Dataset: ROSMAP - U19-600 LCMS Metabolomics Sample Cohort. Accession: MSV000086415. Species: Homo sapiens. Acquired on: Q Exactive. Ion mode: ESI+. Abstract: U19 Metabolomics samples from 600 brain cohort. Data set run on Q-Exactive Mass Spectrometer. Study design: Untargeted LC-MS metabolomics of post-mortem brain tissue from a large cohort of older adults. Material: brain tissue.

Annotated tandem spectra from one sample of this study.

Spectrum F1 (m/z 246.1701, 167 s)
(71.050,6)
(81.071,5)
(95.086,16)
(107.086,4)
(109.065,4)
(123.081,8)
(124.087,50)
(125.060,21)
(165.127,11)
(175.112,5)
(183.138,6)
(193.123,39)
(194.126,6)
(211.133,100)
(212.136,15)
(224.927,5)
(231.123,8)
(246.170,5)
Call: C12H24NO4+; most likely C12H20O4 as [M+NH4]+. No structure assigned.
Peaks:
  71.050 = C4H7O+
  81.071 = C6H9+
  95.086 = C7H11+
  107.086 = C8H11+
  109.065 = C7H9O+
  123.081 = C8H11O+
  125.060 = C7H9O2+
  165.127 = C11H17O+ loss of CH7NO3
  175.112 = C12H15O+ loss of H9NO3
  183.138 = C11H19O2+ loss of CH5NO2
  193.123 = C12H17O2+ loss of 2 H2O + NH3
  211.133 = C12H19O3+ loss of H2O + NH3
  246.170 = precursor

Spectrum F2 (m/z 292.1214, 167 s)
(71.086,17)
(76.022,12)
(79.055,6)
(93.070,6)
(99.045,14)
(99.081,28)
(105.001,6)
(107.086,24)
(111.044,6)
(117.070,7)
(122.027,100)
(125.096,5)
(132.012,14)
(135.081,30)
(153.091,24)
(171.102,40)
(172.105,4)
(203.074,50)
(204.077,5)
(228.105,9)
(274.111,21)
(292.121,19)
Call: C12H22NO5S+; most likely C12H21NO5S as [M+H]+. No structure assigned. Class: Carboxylic acids and derivatives.
Peaks:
  71.086 = C5H11+
  76.022 = C2H6NS+
  79.055 = C6H7+
  93.070 = C7H9+
  99.045 = C5H7O2+
  99.081 = C6H11O+
  105.001 = C3H5O2S+
  107.086 = C8H11+
  111.044 = C6H7O2+
  117.070 = C9H9+
  122.027 = C3H8NO2S+
  125.096 = C8H13O+
  132.012 = C4H6NO2S+
  135.081 = C9H11O+
  153.091 = C9H13O2+
  171.102 = C9H15O3+
  203.074 = C9H15O3S+ loss of C3H7NO2
  228.105 = C11H18NO2S+ loss of CH2O2 + H2O
  274.111 = C12H20NO4S+ loss of H2O
  292.121 = precursor

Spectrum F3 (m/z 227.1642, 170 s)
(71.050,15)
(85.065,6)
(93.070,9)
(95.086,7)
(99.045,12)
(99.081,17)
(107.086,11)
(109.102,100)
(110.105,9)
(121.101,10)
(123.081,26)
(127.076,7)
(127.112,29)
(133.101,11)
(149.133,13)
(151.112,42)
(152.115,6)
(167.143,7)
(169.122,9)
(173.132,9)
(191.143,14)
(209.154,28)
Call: The ion is C13H23O3+.
Peaks:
  71.050 = C4H7O+
  85.065 = C5H9O+
  93.070 = C7H9+
  95.086 = C7H11+
  99.045 = C5H7O2+
  99.081 = C6H11O+
  107.086 = C8H11+
  109.102 = C8H13+
  121.101 = C9H13+
  123.081 = C8H11O+
  127.076 = C7H11O2+
  127.112 = C8H15O+
  133.101 = C10H13+ loss of C3H10O3
  149.133 = C11H17+ loss of C2H6O3
  151.112 = C10H15O+ loss of C3H8O2
  167.143 = C11H19O+ loss of C2H4O2
  169.122 = C10H17O2+ loss of C3H6O
  173.132 = C13H17+ loss of 3 H2O
  191.143 = C13H19O+ loss of 2 H2O
  209.154 = C13H21O2+ loss of H2O

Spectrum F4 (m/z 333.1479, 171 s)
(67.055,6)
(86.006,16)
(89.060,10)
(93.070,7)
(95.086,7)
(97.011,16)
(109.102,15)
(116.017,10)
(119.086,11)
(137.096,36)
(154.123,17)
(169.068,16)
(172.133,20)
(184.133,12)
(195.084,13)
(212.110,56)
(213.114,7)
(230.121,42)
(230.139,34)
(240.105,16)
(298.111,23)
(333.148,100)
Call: C14H25N2O5S+; most likely C14H24N2O5S as [M+H]+. No structure assigned. Class: Carboxylic acids and derivatives.
Candidates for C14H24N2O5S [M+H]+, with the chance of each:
  17% O=C(O)CCCCCCCC1NC(C(=O)NCC(=O)O)CS1 (in silico)
  83% something else
Peaks:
  67.055 = C5H7+
  86.006 = C3H4NS+
  89.060 = C4H9O2+
  93.070 = C7H9+
  95.086 = C7H11+
  97.011 = C5H5S+
  109.102 = C8H13+
  116.017 = C4H6NOS+
  119.086 = C9H11+
  137.096 = C9H13O+
  154.123 = C9H16NO+
  169.068 = C9H13OS+
  172.133 = C9H18NO2+
  184.133 = C10H18NO2+
  195.084 = C11H15OS+
  212.110 = C11H18NOS+
  230.121 = C11H20NO2S+
  230.139 = C11H20NO4+
  240.105 = C12H18NO2S+ loss of C2H7NO3
  298.111 = C14H20NO4S+ loss of H2O + NH3
  333.148 = precursor

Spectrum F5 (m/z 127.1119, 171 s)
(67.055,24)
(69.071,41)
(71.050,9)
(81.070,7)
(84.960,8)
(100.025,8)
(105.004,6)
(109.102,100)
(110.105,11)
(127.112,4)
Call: The ion is C8H15O+.
Candidates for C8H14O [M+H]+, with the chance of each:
  17% sulcatone, CC(=O)CCC=C(C)C
  5% 5-Octen-2-one, CCC=CCCC(C)=O
  5% 5-Methyl-5-hepten-2-one, CC=C(C)CCC(C)=O
  73% something else
Peaks:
  67.055 = C5H7+ loss of C3H8O
  69.071 = C5H9+ loss of C3H6O
  71.050 = C4H7O+ loss of C4H8
  81.070 = C6H9+ loss of C2H6O
  109.102 = C8H13+ loss of H2O
  127.112 = precursor

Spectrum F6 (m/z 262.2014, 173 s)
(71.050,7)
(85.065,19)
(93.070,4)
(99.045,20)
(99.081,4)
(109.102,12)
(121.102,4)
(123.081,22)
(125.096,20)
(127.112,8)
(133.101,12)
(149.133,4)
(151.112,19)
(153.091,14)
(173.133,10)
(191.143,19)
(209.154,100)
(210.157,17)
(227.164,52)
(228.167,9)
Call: C13H28NO4+; most likely C13H24O4 as [M+NH4]+. No structure assigned.
Peaks:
  71.050 = C4H7O+
  85.065 = C5H9O+
  93.070 = C7H9+
  99.045 = C5H7O2+
  99.081 = C6H11O+
  109.102 = C8H13+
  121.102 = C9H13+
  123.081 = C8H11O+
  125.096 = C8H13O+
  127.112 = C8H15O+
  133.101 = C10H13+
  149.133 = C11H17+
  151.112 = C10H15O+
  173.133 = C13H17+ loss of H11NO4
  191.143 = C13H19O+ loss of H9NO3
  209.154 = C13H21O2+ loss of 2 H2O + NH3
  227.164 = C13H23O3+ loss of H2O + NH3

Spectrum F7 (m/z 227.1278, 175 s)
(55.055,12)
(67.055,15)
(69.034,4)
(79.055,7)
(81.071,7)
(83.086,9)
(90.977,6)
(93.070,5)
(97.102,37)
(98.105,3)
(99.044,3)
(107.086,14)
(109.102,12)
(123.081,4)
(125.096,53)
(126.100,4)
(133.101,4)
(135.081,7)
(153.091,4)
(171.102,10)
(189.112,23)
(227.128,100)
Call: The ion is C12H19O4+.
Peaks:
  55.055 = C4H7+
  67.055 = C5H7+
  69.034 = C4H5O+
  79.055 = C6H7+
  81.071 = C6H9+
  83.086 = C6H11+
  93.070 = C7H9+
  97.102 = C7H13+
  99.044 = C5H7O2+
  107.086 = C8H11+
  109.102 = C8H13+
  123.081 = C8H11O+
  125.096 = C8H13O+
  133.101 = C10H13+ loss of C2H6O4
  135.081 = C9H11O+ loss of C3H8O3
  153.091 = C9H13O2+ loss of C3H6O2
  171.102 = C9H15O3+ loss of C3H4O
  189.112 = C9H17O4+ loss of C3H2
  227.128 = precursor

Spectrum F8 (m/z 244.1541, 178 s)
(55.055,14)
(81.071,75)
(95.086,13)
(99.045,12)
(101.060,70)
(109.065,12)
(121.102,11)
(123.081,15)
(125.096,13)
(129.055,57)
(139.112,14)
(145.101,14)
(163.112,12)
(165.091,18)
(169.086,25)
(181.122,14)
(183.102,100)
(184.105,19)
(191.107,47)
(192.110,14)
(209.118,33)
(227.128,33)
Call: C12H22NO4+; most likely C12H18O4 as [M+NH4]+. No structure assigned.
Peaks:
  55.055 = C4H7+
  81.071 = C6H9+
  95.086 = C7H11+
  99.045 = C5H7O2+
  101.060 = C5H9O2+
  109.065 = C7H9O+
  121.102 = C9H13+
  123.081 = C8H11O+
  125.096 = C8H13O+
  129.055 = C6H9O3+
  139.112 = C9H15O+
  145.101 = C11H13+ loss of CH9NO4
  163.112 = C11H15O+ loss of CH7NO3
  165.091 = C10H13O2+ loss of C2H9NO2
  169.086 = C9H13O3+ loss of C3H9NO
  181.122 = C11H17O2+ loss of CH5NO2
  183.102 = C10H15O3+ loss of C2H7NO
  191.107 = C12H15O2+ loss of 2 H2O + NH3
  209.118 = C12H17O3+ loss of H2O + NH3
  227.128 = C12H19O4+ loss of NH3

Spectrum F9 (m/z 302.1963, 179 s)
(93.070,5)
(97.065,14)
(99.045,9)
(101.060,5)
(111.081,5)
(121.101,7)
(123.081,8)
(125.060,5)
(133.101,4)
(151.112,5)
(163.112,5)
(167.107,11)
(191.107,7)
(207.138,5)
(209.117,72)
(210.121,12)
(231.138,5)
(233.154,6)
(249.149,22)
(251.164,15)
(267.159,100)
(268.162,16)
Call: C15H28NO5+; most likely C15H24O5 as [M+NH4]+. No structure assigned.
Peaks:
  93.070 = C7H9+
  97.065 = C6H9O+
  99.045 = C5H7O2+
  101.060 = C5H9O2+
  111.081 = C7H11O+
  121.101 = C9H13+
  123.081 = C8H11O+
  125.060 = C7H9O2+
  133.101 = C10H13+
  151.112 = C10H15O+
  163.112 = C11H15O+
  167.107 = C10H15O2+
  191.107 = C12H15O2+
  207.138 = C13H19O2+ loss of C2H9NO3
  209.117 = C12H17O3+ loss of C3H11NO2
  231.138 = C15H19O2+ loss of H9NO3
  249.149 = C15H21O3+ loss of 2 H2O + NH3
  267.159 = C15H23O4+ loss of H2O + NH3

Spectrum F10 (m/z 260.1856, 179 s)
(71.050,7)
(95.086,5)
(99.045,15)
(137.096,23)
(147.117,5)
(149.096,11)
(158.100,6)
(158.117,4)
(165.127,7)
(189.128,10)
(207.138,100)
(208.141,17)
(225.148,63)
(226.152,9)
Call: C13H26NO4+; most likely C13H22O4 as [M+NH4]+. No structure assigned.
Peaks:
  71.050 = C4H7O+
  95.086 = C7H11+
  99.045 = C5H7O2+
  137.096 = C9H13O+
  147.117 = C11H15+
  149.096 = C10H13O+
  158.117 = C8H16NO2+
  165.127 = C11H17O+ loss of C2H9NO3
  189.128 = C13H17O+ loss of H9NO3
  207.138 = C13H19O2+ loss of 2 H2O + NH3
  225.148 = C13H21O3+ loss of H2O + NH3

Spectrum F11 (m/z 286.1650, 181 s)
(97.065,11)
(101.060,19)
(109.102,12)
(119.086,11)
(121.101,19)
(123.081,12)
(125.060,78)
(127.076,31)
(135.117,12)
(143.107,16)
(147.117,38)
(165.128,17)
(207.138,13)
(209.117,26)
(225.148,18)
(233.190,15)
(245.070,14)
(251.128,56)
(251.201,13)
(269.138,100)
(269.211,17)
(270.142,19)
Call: C14H24NO5+; most likely C14H20O5 as [M+NH4]+. No structure assigned.
Peaks:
  97.065 = C6H9O+
  101.060 = C5H9O2+
  109.102 = C8H13+
  119.086 = C9H11+
  121.101 = C9H13+
  123.081 = C8H11O+
  125.060 = C7H9O2+
  127.076 = C7H11O2+
  135.117 = C10H15+
  143.107 = C8H15O2+
  147.117 = C11H15+
  165.128 = C11H17O+
  207.138 = C13H19O2+ loss of CH5NO3
  209.117 = C12H17O3+ loss of C2H7NO2
  225.148 = C13H21O3+ loss of CH3NO2
  251.128 = C14H19O4+ loss of H2O + NH3
  269.138 = C14H21O5+ loss of NH3

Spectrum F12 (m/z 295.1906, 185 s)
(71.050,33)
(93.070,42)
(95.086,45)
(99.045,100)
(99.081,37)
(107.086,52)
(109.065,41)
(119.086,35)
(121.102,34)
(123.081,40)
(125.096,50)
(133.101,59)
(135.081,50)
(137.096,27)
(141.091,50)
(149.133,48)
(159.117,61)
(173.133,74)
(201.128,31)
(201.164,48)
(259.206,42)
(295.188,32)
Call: The ion is C17H27O4+.
Peaks:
  71.050 = C4H7O+
  93.070 = C7H9+
  95.086 = C7H11+
  99.045 = C5H7O2+
  99.081 = C6H11O+
  107.086 = C8H11+
  109.065 = C7H9O+
  119.086 = C9H11+
  121.102 = C9H13+
  123.081 = C8H11O+
  125.096 = C8H13O+
  133.101 = C10H13+
  135.081 = C9H11O+
  137.096 = C9H13O+
  141.091 = C8H13O2+
  149.133 = C11H17+
  159.117 = C12H15+
  173.133 = C13H17+
  201.128 = C14H17O+ loss of C3H10O3
  201.164 = C15H21+ loss of C2H6O4
  295.188 = precursor

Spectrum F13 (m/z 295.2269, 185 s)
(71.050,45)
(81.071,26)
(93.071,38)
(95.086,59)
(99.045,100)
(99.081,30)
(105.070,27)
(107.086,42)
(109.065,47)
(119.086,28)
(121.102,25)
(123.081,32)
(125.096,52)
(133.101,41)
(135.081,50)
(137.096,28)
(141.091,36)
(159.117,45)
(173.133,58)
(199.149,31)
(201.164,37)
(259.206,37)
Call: The ion is C18H31O3+.
Peaks:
  71.050 = C4H7O+
  81.071 = C6H9+
  93.071 = C7H9+
  95.086 = C7H11+
  99.045 = C5H7O2+
  99.081 = C6H11O+
  105.070 = C8H9+
  107.086 = C8H11+
  109.065 = C7H9O+
  119.086 = C9H11+
  121.102 = C9H13+
  123.081 = C8H11O+
  125.096 = C8H13O+
  133.101 = C10H13+
  135.081 = C9H11O+
  137.096 = C9H13O+
  141.091 = C8H13O2+
  159.117 = C12H15+
  199.149 = C15H19+ loss of C3H12O3
  201.164 = C15H21+ loss of C3H10O3
  259.206 = C18H27O+ loss of 2 H2O

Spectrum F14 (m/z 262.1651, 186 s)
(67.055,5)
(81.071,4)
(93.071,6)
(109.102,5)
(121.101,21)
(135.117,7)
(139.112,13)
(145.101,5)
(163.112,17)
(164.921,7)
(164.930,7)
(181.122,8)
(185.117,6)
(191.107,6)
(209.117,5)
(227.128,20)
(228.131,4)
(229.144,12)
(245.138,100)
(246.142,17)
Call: The ion is C12H24NO5+.
Peaks:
  67.055 = C5H7+
  81.071 = C6H9+
  93.071 = C7H9+
  109.102 = C8H13+
  121.101 = C9H13+
  135.117 = C10H15+
  139.112 = C9H15O+
  145.101 = C11H13+
  163.112 = C11H15O+ loss of CH9NO4
  181.122 = C11H17O2+ loss of CH7NO3
  185.117 = C10H17O3+ loss of C2H7NO2
  191.107 = C12H15O2+ loss of H9NO3
  209.117 = C12H17O3+ loss of 2 H2O + NH3
  227.128 = C12H19O4+ loss of H2O + NH3
  245.138 = C12H21O5+ loss of NH3

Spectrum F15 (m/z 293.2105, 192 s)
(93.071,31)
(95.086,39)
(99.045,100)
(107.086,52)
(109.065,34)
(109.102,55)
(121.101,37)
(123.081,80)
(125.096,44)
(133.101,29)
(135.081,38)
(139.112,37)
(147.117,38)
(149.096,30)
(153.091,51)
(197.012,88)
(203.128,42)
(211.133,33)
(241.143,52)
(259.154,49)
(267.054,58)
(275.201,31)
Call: The ion is C18H29O3+.
Peaks:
  93.071 = C7H9+
  95.086 = C7H11+
  99.045 = C5H7O2+
  107.086 = C8H11+
  109.065 = C7H9O+
  109.102 = C8H13+
  121.101 = C9H13+
  123.081 = C8H11O+
  125.096 = C8H13O+
  133.101 = C10H13+
  135.081 = C9H11O+
  139.112 = C9H15O+
  147.117 = C11H15+
  149.096 = C10H13O+
  153.091 = C9H13O2+
  211.133 = C12H19O3+ loss of C6H10
  275.201 = C18H27O2+ loss of H2O

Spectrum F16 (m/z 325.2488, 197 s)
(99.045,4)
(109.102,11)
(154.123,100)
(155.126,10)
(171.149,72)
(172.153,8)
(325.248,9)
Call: C18H33N2O3+; most likely C18H32N2O3 as [M+H]+. No structure assigned.
Peaks:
  99.045 = C5H7O2+
  109.102 = C8H13+
  154.123 = C9H16NO+
  171.149 = C9H19N2O+
  325.248 = precursor

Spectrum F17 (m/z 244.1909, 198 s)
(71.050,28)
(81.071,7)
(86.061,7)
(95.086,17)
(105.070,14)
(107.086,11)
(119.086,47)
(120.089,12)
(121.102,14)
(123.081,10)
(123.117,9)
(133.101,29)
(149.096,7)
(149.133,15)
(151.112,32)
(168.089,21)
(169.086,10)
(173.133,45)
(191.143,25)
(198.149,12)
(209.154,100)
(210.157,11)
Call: C13H26NO3+; most likely C13H22O3 as [M+NH4]+. No structure assigned.
Peaks:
  71.050 = C4H7O+
  81.071 = C6H9+
  95.086 = C7H11+
  105.070 = C8H9+
  107.086 = C8H11+
  119.086 = C9H11+
  121.102 = C9H13+
  123.081 = C8H11O+
  123.117 = C9H15+
  133.101 = C10H13+
  149.096 = C10H13O+ loss of C3H13NO2
  149.133 = C11H17+ loss of C2H9NO3
  151.112 = C10H15O+ loss of C3H11NO2
  173.133 = C13H17+ loss of H9NO3
  191.143 = C13H19O+ loss of 2 H2O + NH3
  198.149 = C11H20NO2+ loss of C2H6O
  209.154 = C13H21O2+ loss of H2O + NH3

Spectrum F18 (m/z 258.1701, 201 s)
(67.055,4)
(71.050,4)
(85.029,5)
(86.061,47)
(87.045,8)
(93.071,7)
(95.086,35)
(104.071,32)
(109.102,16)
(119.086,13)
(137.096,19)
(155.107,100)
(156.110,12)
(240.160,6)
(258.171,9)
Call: C13H24NO4+; most likely C13H23NO4 as [M+H]+. No structure assigned.
Peaks:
  67.055 = C5H7+
  71.050 = C4H7O+
  85.029 = C4H5O2+
  86.061 = C4H8NO+
  87.045 = C4H7O2+
  93.071 = C7H9+
  95.086 = C7H11+
  104.071 = C4H10NO2+
  109.102 = C8H13+
  119.086 = C9H11+
  137.096 = C9H13O+
  155.107 = C9H15O2+
  240.160 = C13H22NO3+ loss of H2O
  258.171 = precursor

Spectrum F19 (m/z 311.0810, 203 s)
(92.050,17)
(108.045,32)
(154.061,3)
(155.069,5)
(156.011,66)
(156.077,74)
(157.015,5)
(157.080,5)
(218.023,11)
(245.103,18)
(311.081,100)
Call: Putatively Sulfadimethoxine (C12H14N4O4S, [M+H]+): COc1cc(NS(=O)(=O)c2ccc(N)cc2)nc(OC)n1 Could also be Sulfadoxine (COc1ncnc(NS(=O)(=O)c2ccc(N)cc2)c1OC).
Peaks:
  92.050 = C6H6N+
  108.045 = C6H6NO+
  154.061 = C6H8N3O2+
  156.011 = C6H6NO2S+
  156.077 = C6H10N3O2+
  218.023 = C6H8N3O4S+ loss of C6H7N
  245.103 = C12H13N4O2+ loss of H2O2S
  311.081 = precursor

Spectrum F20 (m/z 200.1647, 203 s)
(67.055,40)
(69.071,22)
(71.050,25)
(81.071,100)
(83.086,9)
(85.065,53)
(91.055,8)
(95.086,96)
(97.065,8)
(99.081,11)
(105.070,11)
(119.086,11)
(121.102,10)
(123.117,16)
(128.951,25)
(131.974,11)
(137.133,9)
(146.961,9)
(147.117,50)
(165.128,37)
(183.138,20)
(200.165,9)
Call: The ion is C11H22NO2+.
Peaks:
  67.055 = C5H7+
  69.071 = C5H9+
  71.050 = C4H7O+
  81.071 = C6H9+
  83.086 = C6H11+
  85.065 = C5H9O+
  91.055 = C7H7+
  95.086 = C7H11+
  97.065 = C6H9O+
  99.081 = C6H11O+
  105.070 = C8H9+ loss of C3H13NO2
  119.086 = C9H11+ loss of C2H11NO2
  121.102 = C9H13+ loss of C2H9NO2
  123.117 = C9H15+ loss of C2H7NO2
  137.133 = C10H17+ loss of CH5NO2
  147.117 = C11H15+ loss of 2 H2O + NH3
  165.128 = C11H17O+ loss of H2O + NH3
  183.138 = C11H19O2+ loss of NH3
  200.165 = precursor

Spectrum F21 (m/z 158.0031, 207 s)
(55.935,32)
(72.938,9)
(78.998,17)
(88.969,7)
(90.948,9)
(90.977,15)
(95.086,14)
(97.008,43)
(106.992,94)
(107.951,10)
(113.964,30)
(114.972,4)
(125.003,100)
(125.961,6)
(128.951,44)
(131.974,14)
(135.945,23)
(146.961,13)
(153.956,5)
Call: No confident match or formula.

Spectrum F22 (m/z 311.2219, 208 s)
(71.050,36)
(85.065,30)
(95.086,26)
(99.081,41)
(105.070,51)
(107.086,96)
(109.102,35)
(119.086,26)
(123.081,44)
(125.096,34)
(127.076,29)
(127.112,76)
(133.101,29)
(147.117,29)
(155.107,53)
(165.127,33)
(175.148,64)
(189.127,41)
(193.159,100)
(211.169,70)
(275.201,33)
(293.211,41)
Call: The ion is C18H31O4+.
Peaks:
  71.050 = C4H7O+
  85.065 = C5H9O+
  95.086 = C7H11+
  99.081 = C6H11O+
  105.070 = C8H9+
  107.086 = C8H11+
  109.102 = C8H13+
  119.086 = C9H11+
  123.081 = C8H11O+
  125.096 = C8H13O+
  127.076 = C7H11O2+
  127.112 = C8H15O+
  133.101 = C10H13+
  147.117 = C11H15+
  155.107 = C9H15O2+
  165.127 = C11H17O+
  175.148 = C13H19+
  193.159 = C13H21O+
  211.169 = C13H23O2+
  275.201 = C18H27O2+ loss of 2 H2O
  293.211 = C18H29O3+ loss of H2O

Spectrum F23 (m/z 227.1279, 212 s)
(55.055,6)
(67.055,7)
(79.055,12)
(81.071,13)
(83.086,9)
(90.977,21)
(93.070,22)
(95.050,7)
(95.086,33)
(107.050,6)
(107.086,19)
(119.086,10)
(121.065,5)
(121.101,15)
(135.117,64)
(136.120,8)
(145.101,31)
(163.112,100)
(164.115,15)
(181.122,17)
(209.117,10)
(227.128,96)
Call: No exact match. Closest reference: Dodecanedioic acid, O=C(O)CCCCCCCCCCC(=O)O ([M+H]+ 231.1591), shifted by -4.0313 (-H4). 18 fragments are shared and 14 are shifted. So [M+H]+ of C12H18O4. Treat the relationship as a lead only.
Peaks:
  55.055 = C4H7+
  67.055 = C5H7+
  79.055 = C6H7+
  81.071 = C6H9+
  83.086 = C6H11+
  93.070 = C7H9+
  95.050 = C6H7O+
  95.086 = C7H11+
  107.050 = C7H7O+
  107.086 = C8H11+
  119.086 = C9H11+
  121.065 = C8H9O+
  121.101 = C9H13+
  135.117 = C10H15+ loss of C2H4O4
  145.101 = C11H13+ loss of CH6O4
  163.112 = C11H15O+ loss of CH2O2 + H2O
  181.122 = C11H17O2+ loss of CH2O2
  209.117 = C12H17O3+ loss of H2O
  227.128 = precursor

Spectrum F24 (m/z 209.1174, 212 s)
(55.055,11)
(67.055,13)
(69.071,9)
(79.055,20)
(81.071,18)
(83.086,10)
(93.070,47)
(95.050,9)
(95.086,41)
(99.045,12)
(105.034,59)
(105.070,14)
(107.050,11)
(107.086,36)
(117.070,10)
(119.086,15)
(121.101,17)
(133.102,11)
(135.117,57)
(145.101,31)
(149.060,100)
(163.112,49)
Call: The ion is C12H17O3+.
Peaks:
  55.055 = C4H7+
  67.055 = C5H7+
  69.071 = C5H9+
  79.055 = C6H7+
  81.071 = C6H9+
  83.086 = C6H11+
  93.070 = C7H9+
  95.050 = C6H7O+
  95.086 = C7H11+
  99.045 = C5H7O2+
  105.034 = C7H5O+
  105.070 = C8H9+
  107.050 = C7H7O+
  107.086 = C8H11+
  117.070 = C9H9+ loss of C3H8O3
  119.086 = C9H11+ loss of C3H6O3
  121.101 = C9H13+ loss of C3H4O3
  133.102 = C10H13+ loss of C2H4O3
  135.117 = C10H15+ loss of C2H2O3
  145.101 = C11H13+ loss of CH2O2 + H2O
  149.060 = C9H9O2+ loss of C3H8O
  163.112 = C11H15O+ loss of CH2O2

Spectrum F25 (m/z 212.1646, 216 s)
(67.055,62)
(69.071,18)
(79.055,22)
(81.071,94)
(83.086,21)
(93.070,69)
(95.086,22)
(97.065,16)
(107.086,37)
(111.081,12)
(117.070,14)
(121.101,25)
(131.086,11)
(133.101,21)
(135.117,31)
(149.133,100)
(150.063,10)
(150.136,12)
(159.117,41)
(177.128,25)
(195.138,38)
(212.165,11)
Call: The ion is C12H22NO2+.
Peaks:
  67.055 = C5H7+
  69.071 = C5H9+
  79.055 = C6H7+
  81.071 = C6H9+
  83.086 = C6H11+
  93.070 = C7H9+
  95.086 = C7H11+
  97.065 = C6H9O+
  107.086 = C8H11+
  111.081 = C7H11O+
  117.070 = C9H9+ loss of C3H13NO2
  121.101 = C9H13+ loss of C3H9NO2
  131.086 = C10H11+ loss of C2H11NO2
  133.101 = C10H13+ loss of C2H9NO2
  135.117 = C10H15+ loss of C2H7NO2
  149.133 = C11H17+ loss of CH5NO2
  159.117 = C12H15+ loss of 2 H2O + NH3
  177.128 = C12H17O+ loss of H2O + NH3
  195.138 = C12H19O2+ loss of NH3
  212.165 = precursor
